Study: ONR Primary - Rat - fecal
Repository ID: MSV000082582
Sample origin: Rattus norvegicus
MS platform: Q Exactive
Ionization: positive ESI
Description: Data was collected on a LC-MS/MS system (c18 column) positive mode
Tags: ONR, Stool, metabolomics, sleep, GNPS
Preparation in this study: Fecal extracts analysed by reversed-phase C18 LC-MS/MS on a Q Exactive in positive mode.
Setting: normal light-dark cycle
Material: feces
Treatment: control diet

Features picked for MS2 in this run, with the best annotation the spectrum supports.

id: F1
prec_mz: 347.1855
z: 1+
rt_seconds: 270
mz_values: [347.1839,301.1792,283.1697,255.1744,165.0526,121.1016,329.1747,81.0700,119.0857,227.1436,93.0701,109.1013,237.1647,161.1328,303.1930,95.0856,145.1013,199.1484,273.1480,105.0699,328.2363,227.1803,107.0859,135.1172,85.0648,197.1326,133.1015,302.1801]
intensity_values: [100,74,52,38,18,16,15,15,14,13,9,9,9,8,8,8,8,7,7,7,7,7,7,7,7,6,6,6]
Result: Ion formula C20H27O5+; adduct and structure open. (p = 0.99).
Fragment ions: 81.0700 C6H9+ | 85.0648 C5H9O+ | 93.0701 C7H9+ | 95.0856 C7H11+ | 105.0699 C8H9+ | 107.0859 C8H11+ | 109.1013 C8H13+ | 119.0857 C9H11+ | 121.1016 C9H13+ | 133.1015 C10H13+ | 135.1172 C10H15+ | 145.1013 C11H13+ | 161.1328 C12H17+ | 197.1326 C15H17+ | 199.1484 C15H19+ | 227.1436 C16H19O+ | 227.1803 C17H23+ | 237.1647 C18H21+ | 255.1744 C18H23O+ | 273.1480 C17H21O3+ | 283.1697 C19H23O2+ | 301.1792 C19H25O3+ | 329.1747 C20H25O4+ | 347.1839 precursor

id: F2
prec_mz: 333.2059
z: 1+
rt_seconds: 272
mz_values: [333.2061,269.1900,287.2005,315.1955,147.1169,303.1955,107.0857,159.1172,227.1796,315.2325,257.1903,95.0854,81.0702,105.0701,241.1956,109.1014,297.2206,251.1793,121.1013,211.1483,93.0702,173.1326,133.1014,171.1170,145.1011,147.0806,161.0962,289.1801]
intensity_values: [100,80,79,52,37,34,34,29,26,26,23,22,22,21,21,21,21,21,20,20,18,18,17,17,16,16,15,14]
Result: Ion C20H29O4+, likely [M+H]+ of C20H28O4; structure open. (p = 0.88).
Fragment ions: 81.0702 C6H9+ | 93.0702 C7H9+ | 95.0854 C7H11+ | 105.0701 C8H9+ | 107.0857 C8H11+ | 109.1014 C8H13+ | 121.1013 C9H13+ | 133.1014 C10H13+ | 145.1011 C11H13+ | 147.0806 C10H11O+ | 147.1169 C11H15+ | 159.1172 C12H15+ | 161.0962 C11H13O+ | 171.1170 C13H15+ | 173.1326 C13H17+ | 211.1483 C16H19+ | 227.1796 C17H23+ | 241.1956 C18H25+ | 251.1793 C19H23+ | 257.1903 C18H25O+ | 269.1900 C19H25O+ | 287.2005 C19H27O2+ | 289.1801 C18H25O3+ | 303.1955 C19H27O3+ | 315.1955 C20H27O3+ | 333.2061 precursor

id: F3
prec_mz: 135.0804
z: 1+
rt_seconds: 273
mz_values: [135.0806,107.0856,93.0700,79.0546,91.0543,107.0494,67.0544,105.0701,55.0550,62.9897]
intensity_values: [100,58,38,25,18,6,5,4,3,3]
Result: Ion formula C9H11O+; adduct and structure open. May be an in-source fragment. (p = 1.00).
Fragment ions: 55.0550 C4H7+ | 67.0544 C5H7+ | 79.0546 C6H7+ | 91.0543 C7H7+ | 93.0700 C7H9+ | 105.0701 C8H9+ | 107.0494 C7H7O+ | 107.0856 C8H11+ | 135.0806 precursor

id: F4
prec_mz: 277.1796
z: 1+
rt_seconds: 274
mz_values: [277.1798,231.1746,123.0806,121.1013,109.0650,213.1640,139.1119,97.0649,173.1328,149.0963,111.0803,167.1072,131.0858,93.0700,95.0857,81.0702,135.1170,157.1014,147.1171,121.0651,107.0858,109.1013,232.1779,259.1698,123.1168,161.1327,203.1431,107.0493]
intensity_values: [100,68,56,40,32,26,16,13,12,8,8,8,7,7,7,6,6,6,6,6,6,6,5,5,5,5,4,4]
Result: Ion formula C17H25O3+; adduct and structure open. (p = 1.00).
Fragment ions: 81.0702 C6H9+ | 93.0700 C7H9+ | 95.0857 C7H11+ | 97.0649 C6H9O+ | 107.0493 C7H7O+ | 107.0858 C8H11+ | 109.0650 C7H9O+ | 109.1013 C8H13+ | 111.0803 C7H11O+ | 121.0651 C8H9O+ | 121.1013 C9H13+ | 123.0806 C8H11O+ | 123.1168 C9H15+ | 131.0858 C10H11+ | 135.1170 C10H15+ | 139.1119 C9H15O+ | 147.1171 C11H15+ | 149.0963 C10H13O+ | 157.1014 C12H13+ | 161.1327 C12H17+ | 167.1072 C10H15O2+ | 173.1328 C13H17+ | 203.1431 C14H19O+ | 213.1640 C16H21+ | 231.1746 C16H23O+ | 259.1698 C17H23O2+ | 277.1798 precursor

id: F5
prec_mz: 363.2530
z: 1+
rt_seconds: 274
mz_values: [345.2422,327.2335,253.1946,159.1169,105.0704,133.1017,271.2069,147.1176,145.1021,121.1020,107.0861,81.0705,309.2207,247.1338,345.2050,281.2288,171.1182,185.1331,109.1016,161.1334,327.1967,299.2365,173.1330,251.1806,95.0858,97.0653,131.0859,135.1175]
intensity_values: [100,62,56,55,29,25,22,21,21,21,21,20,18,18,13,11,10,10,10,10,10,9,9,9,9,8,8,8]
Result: Ion C22H35O4+, likely [M+H]+ of C22H34O4; structure open. Likely class: Steroids and steroid derivatives. (p = 0.82).
Fragment ions: 81.0705 C6H9+ | 95.0858 C7H11+ | 97.0653 C6H9O+ | 105.0704 C8H9+ | 107.0861 C8H11+ | 109.1016 C8H13+ | 121.1020 C9H13+ | 131.0859 C10H11+ | 133.1017 C10H13+ | 135.1175 C10H15+ | 145.1021 C11H13+ | 147.1176 C11H15+ | 159.1169 C12H15+ | 161.1334 C12H17+ | 173.1330 C13H17+ | 185.1331 C14H17+ | 247.1338 C15H19O3+ | 251.1806 C19H23+ | 253.1946 C19H25+ | 271.2069 C19H27O+ | 299.2365 C21H31O+ | 309.2207 C22H29O+ | 327.2335 C22H31O2+ | 345.2422 C22H33O3+
Possible structures (probability): 12% Dinorhyocholic acid, CC(C(=O)O)C1CCC2C3C(O)C(O)C4CC(O)CCC4(C)C3CCC12C as [M+H-H2O]+ | 9% CC1C(=O)OC2CC3C4CCC5CC(O)C(O)CC5(C)C4CCC3(C)C21 as [M+H]+ | 8% CC(C(=O)O)C1CCC2C3CCC4CC(O)CCC4(C)C3C(=O)CC12C as [M+H]+ | 7% Dinoravicholic acid, CC(C(=O)O)C1C(O)CC2C3C(O)CC4CC(O)CCC4(C)C3CCC21C as [M+H-H2O]+ | 64% not listed

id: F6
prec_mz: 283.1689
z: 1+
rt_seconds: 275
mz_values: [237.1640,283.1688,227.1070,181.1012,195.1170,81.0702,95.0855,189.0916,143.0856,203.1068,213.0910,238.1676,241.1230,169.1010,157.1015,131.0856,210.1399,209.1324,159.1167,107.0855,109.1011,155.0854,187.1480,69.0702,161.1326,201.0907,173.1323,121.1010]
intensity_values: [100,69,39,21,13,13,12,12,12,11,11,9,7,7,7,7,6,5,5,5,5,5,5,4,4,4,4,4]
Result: Ion formula C19H23O2+; adduct and structure open. (p = 0.90).
Fragment ions: 69.0702 C5H9+ | 81.0702 C6H9+ | 95.0855 C7H11+ | 107.0855 C8H11+ | 109.1011 C8H13+ | 131.0856 C10H11+ | 143.0856 C11H11+ | 155.0854 C12H11+ | 157.1015 C12H13+ | 159.1167 C12H15+ | 161.1326 C12H17+ | 169.1010 C13H13+ | 181.1012 C14H13+ | 187.1480 C14H19+ | 189.0916 C12H13O2+ | 195.1170 C15H15+ | 201.0907 C13H13O2+ | 203.1068 C13H15O2+ | 209.1324 C16H17+ | 213.0910 C14H13O2+ | 227.1070 C15H15O2+ | 237.1640 C18H21+ | 241.1230 C16H17O2+ | 283.1688 precursor

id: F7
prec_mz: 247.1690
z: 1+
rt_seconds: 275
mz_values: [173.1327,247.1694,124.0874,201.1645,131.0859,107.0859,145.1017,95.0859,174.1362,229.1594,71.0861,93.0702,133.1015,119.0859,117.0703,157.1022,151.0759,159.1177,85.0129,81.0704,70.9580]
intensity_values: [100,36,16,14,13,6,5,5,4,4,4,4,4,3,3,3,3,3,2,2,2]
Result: Ion formula C16H23O2+; adduct and structure open. (p = 1.00).
Fragment ions: 95.0859 C7H11+ | 107.0859 C8H11+ | 131.0859 C10H11+ | 145.1017 C11H13+ | 173.1327 C13H17+ | 201.1645 C15H21+ | 229.1594 C16H21O+ | 247.1694 precursor

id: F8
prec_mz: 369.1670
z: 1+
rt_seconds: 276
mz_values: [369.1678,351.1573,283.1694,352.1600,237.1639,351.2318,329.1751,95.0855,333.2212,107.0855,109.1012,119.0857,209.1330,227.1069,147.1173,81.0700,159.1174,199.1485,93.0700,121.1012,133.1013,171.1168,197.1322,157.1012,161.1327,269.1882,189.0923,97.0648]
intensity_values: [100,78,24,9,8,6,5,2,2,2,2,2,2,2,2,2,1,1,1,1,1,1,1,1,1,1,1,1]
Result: Ion C20H26NaO5+, likely [M+Na]+ of C20H26O5; structure open. (p = 0.93).
Fragment ions: 237.1639 C18H21+ | 283.1694 C19H23O2+ | 329.1751 C20H25O4+ | 351.1573 C20H24NaO4+ | 369.1678 precursor

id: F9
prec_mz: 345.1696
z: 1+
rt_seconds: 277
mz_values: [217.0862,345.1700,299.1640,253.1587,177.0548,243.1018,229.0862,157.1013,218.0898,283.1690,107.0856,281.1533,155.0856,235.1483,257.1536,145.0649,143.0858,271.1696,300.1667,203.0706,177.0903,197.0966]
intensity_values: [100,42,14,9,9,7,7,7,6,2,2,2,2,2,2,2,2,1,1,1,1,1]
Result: Ion formula C20H25O5+; adduct and structure open. Likely class: Prenol lipids. (p = 1.00).
Fragment ions: 157.1013 C12H13+ | 177.0548 C10H9O3+ | 217.0862 C13H13O3+ | 229.0862 C14H13O3+ | 243.1018 C15H15O3+ | 253.1587 C18H21O+ | 299.1640 C19H23O3+ | 345.1700 precursor

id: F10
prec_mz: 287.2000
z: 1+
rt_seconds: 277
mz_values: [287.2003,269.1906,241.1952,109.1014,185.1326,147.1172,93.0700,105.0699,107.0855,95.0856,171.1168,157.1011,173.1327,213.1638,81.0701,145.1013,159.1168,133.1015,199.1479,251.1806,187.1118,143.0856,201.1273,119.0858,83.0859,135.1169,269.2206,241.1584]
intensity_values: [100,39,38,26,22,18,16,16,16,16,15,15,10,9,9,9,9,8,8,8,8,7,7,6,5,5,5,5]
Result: Ion formula C19H27O2+; adduct and structure open. (p = 1.00).
Fragment ions: 81.0701 C6H9+ | 83.0859 C6H11+ | 93.0700 C7H9+ | 95.0856 C7H11+ | 105.0699 C8H9+ | 107.0855 C8H11+ | 109.1014 C8H13+ | 119.0858 C9H11+ | 133.1015 C10H13+ | 135.1169 C10H15+ | 143.0856 C11H11+ | 145.1013 C11H13+ | 147.1172 C11H15+ | 157.1011 C12H13+ | 159.1168 C12H15+ | 171.1168 C13H15+ | 173.1327 C13H17+ | 185.1326 C14H17+ | 187.1118 C13H15O+ | 199.1479 C15H19+ | 201.1273 C14H17O+ | 213.1638 C16H21+ | 241.1584 C17H21O+ | 241.1952 C18H25+ | 251.1806 C19H23+ | 269.1906 C19H25O+ | 287.2003 precursor

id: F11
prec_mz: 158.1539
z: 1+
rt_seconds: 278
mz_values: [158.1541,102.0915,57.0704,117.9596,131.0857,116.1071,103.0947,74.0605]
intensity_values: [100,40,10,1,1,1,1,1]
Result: Ion C9H20NO+, likely [M+H]+ of C9H19NO; structure open. (p = 0.98).
Fragment ions: 57.0704 C4H9+ | 102.0915 C5H12NO+ | 158.1541 precursor

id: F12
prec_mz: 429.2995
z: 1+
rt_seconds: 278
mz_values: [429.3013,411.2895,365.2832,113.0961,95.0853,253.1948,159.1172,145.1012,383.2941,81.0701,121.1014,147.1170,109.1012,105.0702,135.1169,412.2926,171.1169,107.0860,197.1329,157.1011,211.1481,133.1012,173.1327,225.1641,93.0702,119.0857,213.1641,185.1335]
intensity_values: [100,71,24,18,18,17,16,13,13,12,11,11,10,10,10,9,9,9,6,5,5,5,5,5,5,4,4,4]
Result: Ion formula C27H41O4+; adduct and structure open. (p = 1.00).
Fragment ions: 81.0701 C6H9+ | 93.0702 C7H9+ | 95.0853 C7H11+ | 105.0702 C8H9+ | 107.0860 C8H11+ | 109.1012 C8H13+ | 113.0961 C7H13O+ | 119.0857 C9H11+ | 121.1014 C9H13+ | 133.1012 C10H13+ | 135.1169 C10H15+ | 145.1012 C11H13+ | 147.1170 C11H15+ | 157.1011 C12H13+ | 159.1172 C12H15+ | 171.1169 C13H15+ | 173.1327 C13H17+ | 185.1335 C14H17+ | 197.1329 C15H17+ | 211.1481 C16H19+ | 213.1641 C16H21+ | 225.1641 C17H21+ | 253.1948 C19H25+ | 365.2832 C26H37O+ | 383.2941 C26H39O2+ | 411.2895 C27H39O3+ | 429.3013 precursor

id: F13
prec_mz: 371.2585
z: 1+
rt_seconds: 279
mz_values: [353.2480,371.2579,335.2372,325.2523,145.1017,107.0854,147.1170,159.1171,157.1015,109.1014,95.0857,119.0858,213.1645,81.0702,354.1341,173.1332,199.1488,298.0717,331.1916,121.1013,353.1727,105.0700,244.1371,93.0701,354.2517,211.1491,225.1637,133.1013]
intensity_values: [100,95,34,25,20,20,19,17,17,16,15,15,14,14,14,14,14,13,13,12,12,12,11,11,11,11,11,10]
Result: Ion formula C24H35O3+; adduct and structure open. Likely class: Steroids and steroid derivatives. (p = 1.00).
Fragment ions: 81.0702 C6H9+ | 93.0701 C7H9+ | 95.0857 C7H11+ | 105.0700 C8H9+ | 107.0854 C8H11+ | 109.1014 C8H13+ | 119.0858 C9H11+ | 121.1013 C9H13+ | 133.1013 C10H13+ | 145.1017 C11H13+ | 147.1170 C11H15+ | 157.1015 C12H13+ | 159.1171 C12H15+ | 173.1332 C13H17+ | 199.1488 C15H19+ | 211.1491 C16H19+ | 213.1645 C16H21+ | 225.1637 C17H21+ | 325.2523 C23H33O+ | 335.2372 C24H31O+ | 353.2480 C24H33O2+ | 371.2579 precursor

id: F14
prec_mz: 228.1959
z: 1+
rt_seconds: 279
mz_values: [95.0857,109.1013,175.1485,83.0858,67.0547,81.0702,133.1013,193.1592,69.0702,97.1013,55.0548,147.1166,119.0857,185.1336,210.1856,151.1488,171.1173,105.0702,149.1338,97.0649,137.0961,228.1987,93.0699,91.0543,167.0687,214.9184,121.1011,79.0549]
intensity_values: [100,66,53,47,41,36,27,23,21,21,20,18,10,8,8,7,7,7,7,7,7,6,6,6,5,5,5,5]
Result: Ion formula C13H26NO2+; adduct and structure open. Likely class: Fatty Acyls. (p = 1.00).
Fragment ions: 55.0548 C4H7+ | 67.0547 C5H7+ | 69.0702 C5H9+ | 79.0549 C6H7+ | 81.0702 C6H9+ | 83.0858 C6H11+ | 91.0543 C7H7+ | 93.0699 C7H9+ | 95.0857 C7H11+ | 97.0649 C6H9O+ | 97.1013 C7H13+ | 105.0702 C8H9+ | 109.1013 C8H13+ | 119.0857 C9H11+ | 121.1011 C9H13+ | 133.1013 C10H13+ | 147.1166 C11H15+ | 151.1488 C11H19+ | 175.1485 C13H19+ | 193.1592 C13H21O+ | 210.1856 C13H24NO+ | 228.1987 precursor

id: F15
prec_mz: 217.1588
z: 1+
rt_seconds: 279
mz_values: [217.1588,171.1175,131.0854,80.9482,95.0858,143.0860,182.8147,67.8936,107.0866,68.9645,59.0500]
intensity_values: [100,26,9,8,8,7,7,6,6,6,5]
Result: Ion formula C15H21O+; adduct and structure open. (p = 0.97).
Fragment ions: 59.0500 C3H7O+ | 95.0858 C7H11+ | 107.0866 C8H11+ | 131.0854 C10H11+ | 143.0860 C11H11+ | 171.1175 C13H15+ | 217.1588 precursor
Possible structures for C15H20O [M+H]+ (probability): 12% 8-propan-2-yl-1,2,3,5,6,7-hexahydro-s-indacen-1-ol, CC(C)c1c2c(cc3c1C(O)CC3)CCC2 | 5% 5-methyl-2-(4-prop-1-en-2-ylphenyl)oxane, C=C(C)c1ccc(C2CCC(C)CO2)cc1 | 83% not listed

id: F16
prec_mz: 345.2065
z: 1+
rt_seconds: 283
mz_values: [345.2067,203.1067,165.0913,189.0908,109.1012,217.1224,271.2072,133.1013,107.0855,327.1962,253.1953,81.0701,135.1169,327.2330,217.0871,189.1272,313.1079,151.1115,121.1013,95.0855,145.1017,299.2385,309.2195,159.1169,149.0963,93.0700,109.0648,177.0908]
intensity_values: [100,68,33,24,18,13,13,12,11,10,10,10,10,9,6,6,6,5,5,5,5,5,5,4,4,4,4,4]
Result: Ion formula C21H29O4+; adduct and structure open. (p = 0.99).
Fragment ions: 81.0701 C6H9+ | 93.0700 C7H9+ | 95.0855 C7H11+ | 107.0855 C8H11+ | 109.0648 C7H9O+ | 109.1012 C8H13+ | 121.1013 C9H13+ | 133.1013 C10H13+ | 135.1169 C10H15+ | 145.1017 C11H13+ | 149.0963 C10H13O+ | 151.1115 C10H15O+ | 159.1169 C12H15+ | 165.0913 C10H13O2+ | 177.0908 C11H13O2+ | 189.0908 C12H13O2+ | 189.1272 C13H17O+ | 203.1067 C13H15O2+ | 217.0871 C13H13O3+ | 217.1224 C14H17O2+ | 253.1953 C19H25+ | 327.1962 C21H27O3+ | 345.2067 precursor

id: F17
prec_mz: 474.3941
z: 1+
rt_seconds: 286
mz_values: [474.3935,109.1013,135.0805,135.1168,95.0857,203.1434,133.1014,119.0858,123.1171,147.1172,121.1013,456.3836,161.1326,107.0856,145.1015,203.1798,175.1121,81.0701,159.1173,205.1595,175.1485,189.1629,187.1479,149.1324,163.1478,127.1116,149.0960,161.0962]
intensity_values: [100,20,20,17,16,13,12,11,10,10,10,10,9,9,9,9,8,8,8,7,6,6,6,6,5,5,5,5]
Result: Ion formula C30H52NO3+; adduct and structure open. (p = 1.00).
Fragment ions: 81.0701 C6H9+ | 95.0857 C7H11+ | 107.0856 C8H11+ | 109.1013 C8H13+ | 119.0858 C9H11+ | 121.1013 C9H13+ | 123.1171 C9H15+ | 127.1116 C8H15O+ | 133.1014 C10H13+ | 135.0805 C9H11O+ | 135.1168 C10H15+ | 145.1015 C11H13+ | 147.1172 C11H15+ | 149.0960 C10H13O+ | 149.1324 C11H17+ | 159.1173 C12H15+ | 161.0962 C11H13O+ | 161.1326 C12H17+ | 163.1478 C12H19+ | 175.1121 C12H15O+ | 175.1485 C13H19+ | 187.1479 C14H19+ | 203.1434 C14H19O+ | 203.1798 C15H23+ | 205.1595 C14H21O+ | 456.3836 C30H50NO2+ | 474.3935 precursor

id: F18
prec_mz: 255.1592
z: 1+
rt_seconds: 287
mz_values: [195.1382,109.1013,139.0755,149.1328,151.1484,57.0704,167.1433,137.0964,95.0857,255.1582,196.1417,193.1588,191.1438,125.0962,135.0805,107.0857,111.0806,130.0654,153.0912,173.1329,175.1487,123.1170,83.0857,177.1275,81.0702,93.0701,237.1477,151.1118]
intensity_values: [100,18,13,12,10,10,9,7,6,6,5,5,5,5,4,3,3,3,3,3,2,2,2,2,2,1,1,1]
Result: Ion formula C14H23O4+; adduct and structure open. (p = 0.99).
Fragment ions: 57.0704 C4H9+ | 95.0857 C7H11+ | 109.1013 C8H13+ | 125.0962 C8H13O+ | 137.0964 C9H13O+ | 139.0755 C8H11O2+ | 149.1328 C11H17+ | 151.1484 C11H19+ | 167.1433 C11H19O+ | 191.1438 C13H19O+ | 193.1588 C13H21O+ | 195.1382 C12H19O2+ | 255.1582 precursor

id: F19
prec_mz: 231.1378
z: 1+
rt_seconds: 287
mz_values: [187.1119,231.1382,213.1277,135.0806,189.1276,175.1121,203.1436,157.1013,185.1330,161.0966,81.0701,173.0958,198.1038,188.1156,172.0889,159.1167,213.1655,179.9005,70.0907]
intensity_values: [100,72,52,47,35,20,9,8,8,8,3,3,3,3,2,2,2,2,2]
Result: Ion formula C15H19O2+; adduct and structure open. (p = 1.00).
Fragment ions: 135.0806 C9H11O+ | 157.1013 C12H13+ | 161.0966 C11H13O+ | 175.1121 C12H15O+ | 185.1330 C14H17+ | 187.1119 C13H15O+ | 189.1276 C13H17O+ | 203.1436 C14H19O+ | 213.1277 C15H17O+ | 231.1382 precursor

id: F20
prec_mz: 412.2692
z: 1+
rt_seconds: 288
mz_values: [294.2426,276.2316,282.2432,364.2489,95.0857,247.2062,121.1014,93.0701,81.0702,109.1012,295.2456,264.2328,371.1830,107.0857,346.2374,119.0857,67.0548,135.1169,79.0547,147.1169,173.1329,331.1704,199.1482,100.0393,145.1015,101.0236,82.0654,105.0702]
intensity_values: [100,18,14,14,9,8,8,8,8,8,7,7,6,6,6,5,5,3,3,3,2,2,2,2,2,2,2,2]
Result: Ion formula C22H38NO6+; adduct and structure open. (p = 0.97).
Fragment ions: 67.0548 C5H7+ | 81.0702 C6H9+ | 93.0701 C7H9+ | 95.0857 C7H11+ | 107.0857 C8H11+ | 109.1012 C8H13+ | 119.0857 C9H11+ | 121.1014 C9H13+ | 247.2062 C17H27O+ | 264.2328 C17H30NO+ | 276.2316 C18H30NO+ | 282.2432 C17H32NO2+ | 294.2426 C18H32NO2+ | 346.2374 C21H32NO3+ | 364.2489 C21H34NO4+
